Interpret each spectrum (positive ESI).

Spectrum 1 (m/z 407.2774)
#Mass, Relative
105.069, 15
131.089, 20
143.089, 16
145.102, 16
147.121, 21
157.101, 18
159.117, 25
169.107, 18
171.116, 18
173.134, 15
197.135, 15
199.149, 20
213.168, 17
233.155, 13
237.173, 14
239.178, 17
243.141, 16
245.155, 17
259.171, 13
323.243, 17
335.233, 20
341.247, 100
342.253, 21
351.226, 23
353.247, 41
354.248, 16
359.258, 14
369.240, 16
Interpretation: Ion formula C24H39O5+; adduct and structure open. Observed at 3.7 min.
Peak assignments: 359.258 C23H35O3+ (CH4O2 lost); 353.247 C24H33O2+ (3 H2O lost); 341.247 C23H33O2+ (CH6O3 lost); 259.171 C17H23O2+ (C7H16O3 lost); 245.155 C16H21O2+ (C8H18O3 lost); 237.173 C11H25O5+ (C13H14 lost); 233.155 C15H21O2+ (C9H18O3 lost); 199.149 C15H19+; 197.135 C15H17+; 173.134 C13H17+; 171.116 C13H15+; 159.117 C12H15+; 157.101 C12H13+; 145.102 C11H13+; 105.069 C8H9+

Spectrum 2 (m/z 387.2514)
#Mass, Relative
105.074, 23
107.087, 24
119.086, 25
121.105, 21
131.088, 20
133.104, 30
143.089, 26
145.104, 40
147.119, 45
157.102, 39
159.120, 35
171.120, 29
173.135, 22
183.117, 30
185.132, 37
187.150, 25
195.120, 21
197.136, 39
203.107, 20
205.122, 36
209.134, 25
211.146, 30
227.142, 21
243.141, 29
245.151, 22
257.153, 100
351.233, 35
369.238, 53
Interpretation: Ion formula C24H35O4+; adduct and structure open. Class: Steroids and steroid derivatives. Observed at 4.0 min.
Peak assignments: 351.233 C24H31O2+ (2 H2O lost); 257.153 C17H21O2+ (C7H14O2 lost); 243.141 C16H19O2+ (C8H16O2 lost); 227.142 C16H19O+ (C8H16O3 lost); 209.134 C16H17+ (C8H18O4 lost); 205.122 C13H17O2+ (C11H18O2 lost); 203.107 C13H15O2+ (C11H20O2 lost); 187.150 C14H19+; 185.132 C14H17+; 183.117 C14H15+; 157.102 C12H13+; 147.119 C11H15+; 119.086 C9H11+; 107.087 C8H11+

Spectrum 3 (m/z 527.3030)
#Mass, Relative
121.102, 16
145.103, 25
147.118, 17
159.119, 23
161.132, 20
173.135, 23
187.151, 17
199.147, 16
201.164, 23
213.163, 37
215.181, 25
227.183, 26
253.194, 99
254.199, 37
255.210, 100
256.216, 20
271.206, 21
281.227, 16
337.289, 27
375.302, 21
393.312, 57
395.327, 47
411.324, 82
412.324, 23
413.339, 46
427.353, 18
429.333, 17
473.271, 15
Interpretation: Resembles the [M+H-H2O]+ spectrum of a known compound (CC(CCCC(C)(O)COS(=O)(=O)O)C1CCC2C3C(O)CC4CC(O)CCC4(C)C3CC(O)C12C, m/z 515.3037); the precursor differs by +C. Ion formula C28H47O7S+. The scaffold is a hypothesis. Observed at 4.8 min.
Peak assignments: 473.271 C28H41O4S+ (3 H2O lost); 281.227 C21H29+; 271.206 C19H27O+; 255.210 C19H27+; 253.194 C19H25+; 227.183 C14H27S+; 215.181 C16H23+; 213.163 C16H21+; 201.164 C15H21+; 199.147 C15H19+; 187.151 C11H23S+; 173.135 C10H21S+; 161.132 C12H17+; 159.119 C12H15+; 147.118 C11H15+; 145.103 C11H13+; 121.102 C9H13+

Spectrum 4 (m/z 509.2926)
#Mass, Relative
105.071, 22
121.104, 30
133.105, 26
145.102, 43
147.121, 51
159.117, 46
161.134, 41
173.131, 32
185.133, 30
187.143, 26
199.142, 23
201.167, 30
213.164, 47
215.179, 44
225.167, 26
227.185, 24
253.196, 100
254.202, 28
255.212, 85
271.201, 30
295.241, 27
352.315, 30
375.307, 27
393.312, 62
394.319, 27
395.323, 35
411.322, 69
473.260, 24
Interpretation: Ion formula C28H45O6S+; adduct and structure open. Class: Steroids and steroid derivatives. Observed at 4.8 min.
Peak assignments: 375.307 C25H43S+ (C3H2O6 lost); 295.241 C22H31+; 255.212 C19H27+; 253.196 C19H25+; 227.185 C14H27S+; 225.167 C14H25S+; 215.179 C16H23+; 213.164 C16H21+; 185.133 C14H17+; 161.134 C12H17+; 159.117 C12H15+; 147.121 C8H19S+; 145.102 C11H13+; 133.105 C7H17S+; 105.071 C8H9+

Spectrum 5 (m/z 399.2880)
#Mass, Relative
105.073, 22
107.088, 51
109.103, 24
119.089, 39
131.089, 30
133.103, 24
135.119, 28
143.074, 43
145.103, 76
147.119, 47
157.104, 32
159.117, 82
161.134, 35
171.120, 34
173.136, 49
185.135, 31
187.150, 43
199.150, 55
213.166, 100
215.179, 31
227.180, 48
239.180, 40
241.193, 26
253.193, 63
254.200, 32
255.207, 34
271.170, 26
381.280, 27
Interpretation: Ion formula C26H39O3+; adduct and structure open. Observed at 4.9 min.
Peak assignments: 381.280 C26H37O2+ (H2O lost); 271.170 C18H23O2+ (C8H16O lost); 239.180 C18H23+ (C8H16O3 lost); 227.180 C17H23+ (C9H16O3 lost); 215.179 C16H23+ (C10H16O3 lost); 213.166 C16H21+ (C10H18O3 lost); 199.150 C15H19+; 187.150 C14H19+; 185.135 C14H17+; 161.134 C12H17+; 159.117 C12H15+; 145.103 C11H13+; 133.103 C10H13+; 109.103 C8H13+

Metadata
Source given for the study: animalia
Acquired on: maXis
Preparation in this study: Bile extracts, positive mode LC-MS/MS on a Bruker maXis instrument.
Material: bile
Method: positive mode LC-MS/MS, maXis
Project: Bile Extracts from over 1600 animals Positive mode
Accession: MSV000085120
